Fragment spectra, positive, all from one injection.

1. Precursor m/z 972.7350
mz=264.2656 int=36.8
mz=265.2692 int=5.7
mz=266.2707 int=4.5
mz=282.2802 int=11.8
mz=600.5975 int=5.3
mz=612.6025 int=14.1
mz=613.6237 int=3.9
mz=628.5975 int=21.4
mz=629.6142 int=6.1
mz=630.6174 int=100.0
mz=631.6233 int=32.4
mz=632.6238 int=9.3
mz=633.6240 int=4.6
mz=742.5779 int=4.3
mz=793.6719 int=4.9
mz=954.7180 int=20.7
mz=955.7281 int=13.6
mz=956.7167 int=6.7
Ion C54H102NO13+, likely [M+H]+ of C54H101NO13; structure open. Likely class: Sphingolipids. Confidence 0.95. Eluted at 11.2 min.
Fragment ions: 955.7281 = C54H101NO12+• | 954.7180 = C54H100NO12+ (loss of H2O) | 793.6719 = C45H93O10+ | 742.5779 = C42H80NO9+ | 630.6174 = C42H80NO2+

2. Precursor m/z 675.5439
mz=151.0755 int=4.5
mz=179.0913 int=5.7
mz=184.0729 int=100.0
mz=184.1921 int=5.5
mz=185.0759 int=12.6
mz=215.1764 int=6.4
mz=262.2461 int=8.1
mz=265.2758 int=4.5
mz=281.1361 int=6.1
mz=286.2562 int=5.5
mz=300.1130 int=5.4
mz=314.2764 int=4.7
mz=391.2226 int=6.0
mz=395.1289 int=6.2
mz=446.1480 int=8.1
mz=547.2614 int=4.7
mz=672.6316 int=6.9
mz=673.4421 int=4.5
Level 3: SM 32:1;O2 | C37H75N2O6P | [M+H]+. Eluted at 10.8 min.
Fragment ions: 391.2226 = C19H36O6P+ | 184.0729 = C5H15NO4P+ | 151.0755 = C9H11O2+

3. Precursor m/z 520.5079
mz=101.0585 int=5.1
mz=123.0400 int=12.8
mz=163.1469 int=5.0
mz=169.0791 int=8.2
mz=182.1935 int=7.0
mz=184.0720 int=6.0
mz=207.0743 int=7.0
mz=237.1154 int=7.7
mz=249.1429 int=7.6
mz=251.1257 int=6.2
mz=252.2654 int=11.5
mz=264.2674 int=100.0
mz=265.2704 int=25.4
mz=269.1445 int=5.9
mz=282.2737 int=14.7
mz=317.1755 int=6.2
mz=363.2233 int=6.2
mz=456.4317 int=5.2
Cer 18:1;O2/16:0, C34H67NO3, [M+H-H2O]+; ceramide by its class-specific fragments. Eluted at 12.7 min.
Fragment ions: 264.2674 = C18H34N+ | 163.1469 = C12H19+ | 101.0585 = C5H9O2+

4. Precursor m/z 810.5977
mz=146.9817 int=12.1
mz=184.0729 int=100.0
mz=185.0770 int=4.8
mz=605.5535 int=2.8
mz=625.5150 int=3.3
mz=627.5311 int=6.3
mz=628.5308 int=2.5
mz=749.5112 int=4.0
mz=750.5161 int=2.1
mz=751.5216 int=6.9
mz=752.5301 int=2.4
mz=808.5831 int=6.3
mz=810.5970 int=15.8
Ion formula C44H86NNaO8P+; adduct and structure open. Likely class: Glycerophospholipids. Confidence 0.95. Eluted at 12.4 min.
Fragment ions: 810.5970 = C44H86NNaO8P+ precursor | 751.5216 = C41H77NaO8P+ (loss of C3H9N) | 146.9817 = C2H5NaO4P+

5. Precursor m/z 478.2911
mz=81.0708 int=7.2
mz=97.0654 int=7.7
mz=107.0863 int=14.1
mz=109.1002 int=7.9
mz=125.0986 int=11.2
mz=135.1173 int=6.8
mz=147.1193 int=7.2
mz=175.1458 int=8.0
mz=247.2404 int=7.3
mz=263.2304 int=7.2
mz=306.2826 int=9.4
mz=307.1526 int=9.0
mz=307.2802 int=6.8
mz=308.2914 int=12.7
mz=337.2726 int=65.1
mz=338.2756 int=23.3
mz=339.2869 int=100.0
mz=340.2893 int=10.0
[M+H]+ of LPE 18:2, C23H44NO7P (rule-based lipid annotation). Eluted at 13.2 min.
Fragment ions: 337.2726 = C21H37O3+ | 247.2404 = C18H31+ | 135.1173 = C10H15+ | 109.1002 = C8H13+ | 97.0654 = C6H9O+

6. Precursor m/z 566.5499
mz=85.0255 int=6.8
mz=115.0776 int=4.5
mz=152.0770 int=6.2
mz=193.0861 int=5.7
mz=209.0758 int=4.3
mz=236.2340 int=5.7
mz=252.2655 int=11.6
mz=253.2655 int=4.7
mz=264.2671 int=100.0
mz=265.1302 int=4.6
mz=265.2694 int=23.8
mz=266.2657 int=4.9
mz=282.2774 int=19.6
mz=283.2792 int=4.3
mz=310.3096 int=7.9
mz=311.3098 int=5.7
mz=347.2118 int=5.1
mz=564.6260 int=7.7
Fragments are those of a ceramide. Mass fits Cer 18:1;O2/18:0, C36H71NO3, as [M+H]+. Eluted at 11.3 min.
Fragment ions: 310.3096 = C20H40NO+ | 282.2774 = C18H36NO+ | 264.2671 = C18H34N+

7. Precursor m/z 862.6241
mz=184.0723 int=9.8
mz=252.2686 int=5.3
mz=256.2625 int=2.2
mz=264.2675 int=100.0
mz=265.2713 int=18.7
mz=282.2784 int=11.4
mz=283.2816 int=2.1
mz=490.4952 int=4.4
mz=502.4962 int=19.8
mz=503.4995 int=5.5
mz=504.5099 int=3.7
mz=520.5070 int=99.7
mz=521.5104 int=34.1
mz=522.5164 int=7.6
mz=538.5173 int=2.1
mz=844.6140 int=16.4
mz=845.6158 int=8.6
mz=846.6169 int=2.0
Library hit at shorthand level: Hex2Cer 18:1;O2/16:0 | C46H87NO13 | [M+H]+. (dihexosylceramide). Eluted at 10.7 min.
Fragment ions: 844.6140 = C46H86NO12+ (loss of H2O) | 538.5173 = C34H68NO3+ | 520.5070 = C34H66NO2+ | 502.4962 = C34H64NO+ | 490.4952 = C33H64NO+ | 282.2784 = C18H36NO+ | 264.2675 = C18H34N+ | 256.2625 = C16H34NO+ | 252.2686 = C17H34N+

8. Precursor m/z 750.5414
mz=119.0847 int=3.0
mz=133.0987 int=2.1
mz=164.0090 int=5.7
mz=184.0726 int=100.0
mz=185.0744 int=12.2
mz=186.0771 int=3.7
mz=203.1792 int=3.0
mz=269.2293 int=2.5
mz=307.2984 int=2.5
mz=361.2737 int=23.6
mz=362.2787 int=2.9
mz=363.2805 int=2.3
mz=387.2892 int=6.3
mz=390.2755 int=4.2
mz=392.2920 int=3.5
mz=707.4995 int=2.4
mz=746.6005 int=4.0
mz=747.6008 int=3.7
Ion formula C43H77NO7P+; adduct and structure open. Likely class: Glycerophospholipids. Confidence 0.96. Eluted at 11.5 min.
Fragment ions: 390.2755 = C20H41NO4P+ | 387.2892 = C25H39O3+ | 361.2737 = C23H37O3+ | 184.0726 = C5H15NO4P+

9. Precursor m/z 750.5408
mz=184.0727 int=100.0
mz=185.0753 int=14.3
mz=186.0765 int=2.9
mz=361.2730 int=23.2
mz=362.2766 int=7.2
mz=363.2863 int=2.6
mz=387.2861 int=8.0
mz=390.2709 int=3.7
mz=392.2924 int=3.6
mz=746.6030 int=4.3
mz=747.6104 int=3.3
Ion formula C43H77NO7P+; adduct and structure open. Likely class: Glycerophospholipids. Confidence 0.96. Eluted at 11.0 min.
Fragment ions: 361.2730 = C23H37O3+ | 184.0727 = C5H15NO4P+

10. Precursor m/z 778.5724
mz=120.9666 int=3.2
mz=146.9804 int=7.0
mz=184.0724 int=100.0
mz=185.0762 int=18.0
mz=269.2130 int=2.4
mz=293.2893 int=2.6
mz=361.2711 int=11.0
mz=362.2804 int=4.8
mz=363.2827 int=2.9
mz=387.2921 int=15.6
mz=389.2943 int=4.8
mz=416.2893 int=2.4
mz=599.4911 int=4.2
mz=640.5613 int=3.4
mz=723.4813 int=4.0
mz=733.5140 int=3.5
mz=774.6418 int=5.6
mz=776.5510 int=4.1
Ion C45H81NO7P+, likely [M+H]+ of C45H80NO7P; structure open. Likely class: Glycerophospholipids. Confidence 0.91. Eluted at 11.9 min.
Fragment ions: 362.2804 = C19H41NO3P+ | 184.0724 = C5H15NO4P+

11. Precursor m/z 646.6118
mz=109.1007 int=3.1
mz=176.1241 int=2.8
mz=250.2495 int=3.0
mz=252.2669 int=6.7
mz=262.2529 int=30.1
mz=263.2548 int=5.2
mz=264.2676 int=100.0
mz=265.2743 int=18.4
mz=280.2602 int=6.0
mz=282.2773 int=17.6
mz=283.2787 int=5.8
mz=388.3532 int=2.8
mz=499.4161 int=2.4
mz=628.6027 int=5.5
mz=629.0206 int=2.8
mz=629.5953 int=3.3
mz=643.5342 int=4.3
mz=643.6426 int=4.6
[M+H]+ of Cer 42:3;O2, C42H79NO3 (rule-based lipid annotation). Eluted at 11.5 min.
Fragment ions: 628.6027 = C42H78NO2+ (loss of H2O) | 282.2773 = C18H36NO+ | 264.2676 = C18H34N+ | 262.2529 = C18H32N+ | 252.2669 = C17H34N+

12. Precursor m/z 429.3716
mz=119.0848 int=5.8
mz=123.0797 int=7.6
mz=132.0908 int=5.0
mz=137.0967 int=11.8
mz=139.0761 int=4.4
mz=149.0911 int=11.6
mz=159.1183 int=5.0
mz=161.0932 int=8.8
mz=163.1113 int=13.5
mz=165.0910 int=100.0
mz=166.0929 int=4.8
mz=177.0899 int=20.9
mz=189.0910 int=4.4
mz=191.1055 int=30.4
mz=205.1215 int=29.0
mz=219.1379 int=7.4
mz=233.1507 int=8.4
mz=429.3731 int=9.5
Ion formula C29H49O2+; adduct and structure open. Likely class: Prenol lipids. Confidence 0.98. Eluted at 11.8 min.
Fragment ions: 429.3731 = C29H49O2+ precursor | 219.1379 = C14H19O2+ | 205.1215 = C13H17O2+ | 191.1055 = C12H15O2+ | 189.0910 = C12H13O2+ | 177.0899 = C11H13O2+ | 165.0910 = C10H13O2+ | 163.1113 = C11H15O+ | 123.0797 = C8H11O+ | 119.0848 = C9H11+
Possible structures for C29H48O2 [M+H]+ (probability): Cc1c(C)c2c(c(C)c1O)CCC(C)(C=CCC(C)CCCC(C)CCCC(C)C)O2 26% | none of these 74%

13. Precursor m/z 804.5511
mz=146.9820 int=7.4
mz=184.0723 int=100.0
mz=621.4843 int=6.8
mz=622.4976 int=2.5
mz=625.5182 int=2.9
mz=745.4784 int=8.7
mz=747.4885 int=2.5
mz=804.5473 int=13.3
Lipid PC 38:7 (C46H78NO8P, [M+H]+); chains and positions are not fixed. Confidence 0.94. Eluted at 11.1 min.
Fragment ions: 804.5473 = C46H79NO8P+ precursor | 745.4784 = C43H70O8P+ (loss of C3H9N) | 184.0723 = C5H15NO4P+

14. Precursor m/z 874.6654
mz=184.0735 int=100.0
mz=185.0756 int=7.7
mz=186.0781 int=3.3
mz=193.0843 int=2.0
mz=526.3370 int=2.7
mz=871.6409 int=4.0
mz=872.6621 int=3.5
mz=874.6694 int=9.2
ether phosphatidylcholine; PC O-44:7; C52H92NO7P; [M+H]+. Eluted at 10.9 min.
Fragment ions: 184.0735 = C5H15NO4P+

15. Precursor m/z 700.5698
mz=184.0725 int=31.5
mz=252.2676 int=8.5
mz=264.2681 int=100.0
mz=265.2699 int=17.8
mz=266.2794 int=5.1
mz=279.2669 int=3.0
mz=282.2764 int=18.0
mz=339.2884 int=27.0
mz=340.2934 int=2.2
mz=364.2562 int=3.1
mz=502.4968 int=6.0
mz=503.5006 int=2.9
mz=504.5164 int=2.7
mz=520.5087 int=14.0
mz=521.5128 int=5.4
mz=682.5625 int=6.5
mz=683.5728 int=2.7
hexosylceramide; HexCer 18:1;O2/16:0; C40H77NO8; [M+H]+. Eluted at 11.1 min.
Fragment ions: 520.5087 = C34H66NO2+ | 502.4968 = C34H64NO+ | 339.2884 = C21H39O3+ | 264.2681 = C18H34N+ | 252.2676 = C17H34N+

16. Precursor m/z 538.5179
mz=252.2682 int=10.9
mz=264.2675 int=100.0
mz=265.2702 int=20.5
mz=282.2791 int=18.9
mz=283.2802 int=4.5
Head-group and chain ions give ceramide: Cer 18:1;O2/16:0, C34H67NO3, [M+H]+. Eluted at 12.6 min.
Fragment ions: 282.2791 = C18H36NO+ | 264.2675 = C18H34N+ | 252.2682 = C17H34N+

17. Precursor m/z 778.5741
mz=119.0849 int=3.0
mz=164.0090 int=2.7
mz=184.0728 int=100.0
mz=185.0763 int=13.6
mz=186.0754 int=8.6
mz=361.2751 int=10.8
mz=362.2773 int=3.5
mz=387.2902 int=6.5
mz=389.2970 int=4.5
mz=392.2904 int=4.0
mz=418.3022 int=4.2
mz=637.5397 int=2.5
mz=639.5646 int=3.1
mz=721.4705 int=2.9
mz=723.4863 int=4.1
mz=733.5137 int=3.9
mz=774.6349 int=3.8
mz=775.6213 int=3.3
Ion C45H81NO7P+, likely [M+H]+ of C45H80NO7P; structure open. Likely class: Glycerophospholipids. Confidence 0.92. Eluted at 10.6 min.
Fragment ions: 392.2904 = C20H43NO4P+ | 361.2751 = C26H35N+• | 184.0728 = C5H15NO4P+

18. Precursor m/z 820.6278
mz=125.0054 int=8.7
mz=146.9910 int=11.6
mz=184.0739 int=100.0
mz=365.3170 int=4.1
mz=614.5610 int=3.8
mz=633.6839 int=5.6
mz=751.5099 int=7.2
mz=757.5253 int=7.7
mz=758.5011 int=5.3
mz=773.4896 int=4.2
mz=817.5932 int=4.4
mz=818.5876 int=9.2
Not annotated. Eluted at 11.9 min.

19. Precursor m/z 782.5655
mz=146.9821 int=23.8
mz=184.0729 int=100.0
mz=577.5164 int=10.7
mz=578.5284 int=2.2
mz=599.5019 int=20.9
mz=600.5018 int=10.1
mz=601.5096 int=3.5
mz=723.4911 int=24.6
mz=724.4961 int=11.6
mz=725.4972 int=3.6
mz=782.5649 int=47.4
Ion formula C42H82NNaO8P+; adduct and structure open. Likely class: Glycerophospholipids. Confidence 0.97. Eluted at 12.5 min.
Fragment ions: 782.5649 = C42H82NNaO8P+ precursor | 723.4911 = C39H73NaO8P+ (loss of C3H9N) | 599.5019 = C39H67O4+ | 146.9821 = C2H5NaO4P+

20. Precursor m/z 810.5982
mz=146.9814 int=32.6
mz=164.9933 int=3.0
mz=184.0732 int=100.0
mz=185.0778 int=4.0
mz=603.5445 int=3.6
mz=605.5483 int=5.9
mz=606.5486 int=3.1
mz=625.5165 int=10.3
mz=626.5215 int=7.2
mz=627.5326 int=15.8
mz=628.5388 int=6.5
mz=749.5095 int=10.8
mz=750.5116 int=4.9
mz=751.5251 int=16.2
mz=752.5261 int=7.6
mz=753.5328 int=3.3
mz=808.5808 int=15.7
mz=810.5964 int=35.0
Ion formula C44H86NNaO8P+; adduct and structure open. Likely class: Glycerophospholipids. Confidence 0.95. Eluted at 12.9 min.
Fragment ions: 810.5964 = C44H86NNaO8P+ precursor | 627.5326 = C41H71O4+ | 626.5215 = C35H74NNaO4P+ | 605.5483 = C39H73O4+ | 146.9814 = C2H5NaO4P+

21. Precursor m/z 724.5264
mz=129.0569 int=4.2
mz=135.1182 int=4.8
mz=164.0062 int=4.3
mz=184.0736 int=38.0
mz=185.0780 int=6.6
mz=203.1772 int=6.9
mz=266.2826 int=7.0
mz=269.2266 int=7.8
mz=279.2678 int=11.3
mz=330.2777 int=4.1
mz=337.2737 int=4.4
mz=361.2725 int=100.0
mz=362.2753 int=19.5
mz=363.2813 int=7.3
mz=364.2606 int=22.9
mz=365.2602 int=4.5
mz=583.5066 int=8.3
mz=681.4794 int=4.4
Ion formula C41H75NO7P+; adduct and structure open. Likely class: Glycerophospholipids. Confidence 0.99. Eluted at 11.9 min.
Fragment ions: 583.5066 = C39H67O3+ | 364.2606 = C18H39NO4P+ | 361.2725 = C23H37O3+ | 337.2737 = C21H37O3+ | 330.2777 = C22H36NO+ | 279.2678 = C19H35O+ | 266.2826 = C18H36N+ | 184.0736 = C5H15NO4P+

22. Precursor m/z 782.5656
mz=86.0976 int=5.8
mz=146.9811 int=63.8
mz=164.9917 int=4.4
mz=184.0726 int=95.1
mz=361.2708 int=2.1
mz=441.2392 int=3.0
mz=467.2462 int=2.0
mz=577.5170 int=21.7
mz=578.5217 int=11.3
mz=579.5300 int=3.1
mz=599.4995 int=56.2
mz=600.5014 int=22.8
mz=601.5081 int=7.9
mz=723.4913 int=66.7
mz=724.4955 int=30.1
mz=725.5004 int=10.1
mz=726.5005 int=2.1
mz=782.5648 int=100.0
Ion formula C42H82NNaO8P+; adduct and structure open. Likely class: Glycerophospholipids. Confidence 1.00. Eluted at 13.0 min.
Fragment ions: 782.5648 = C42H82NNaO8P+ precursor | 723.4913 = C39H73NaO8P+ (loss of C3H9N) | 577.5170 = C37H69O4+ | 164.9917 = C2H7NaO5P+ | 146.9811 = C2H5NaO4P+

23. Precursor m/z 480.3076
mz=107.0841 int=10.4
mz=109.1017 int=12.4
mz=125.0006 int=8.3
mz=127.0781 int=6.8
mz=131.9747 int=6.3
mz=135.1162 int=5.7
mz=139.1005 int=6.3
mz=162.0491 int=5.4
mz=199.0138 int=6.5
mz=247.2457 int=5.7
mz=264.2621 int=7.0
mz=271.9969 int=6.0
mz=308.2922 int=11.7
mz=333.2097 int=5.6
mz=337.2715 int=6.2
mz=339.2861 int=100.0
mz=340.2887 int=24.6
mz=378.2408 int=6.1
lysophosphatidylethanolamine; LPE 18:1; C23H46NO7P; [M+H]+. Eluted at 13.3 min.
Fragment ions: 199.0138 = C8H8O4P+ | 135.1162 = C10H15+ | 109.1017 = C8H13+

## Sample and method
Sample origin: Homo sapiens
Mass spectrometer: maXis
Run details: method: Bruker maXis Impact II, C18 reversed-phase LC-MS/MS; clinical group: cystic fibrosis; material: sputum; extract: ethyl acetate and methanol
Study: Longitudinal CF Sputum Samples
Keywords: Cystic Fibrosis
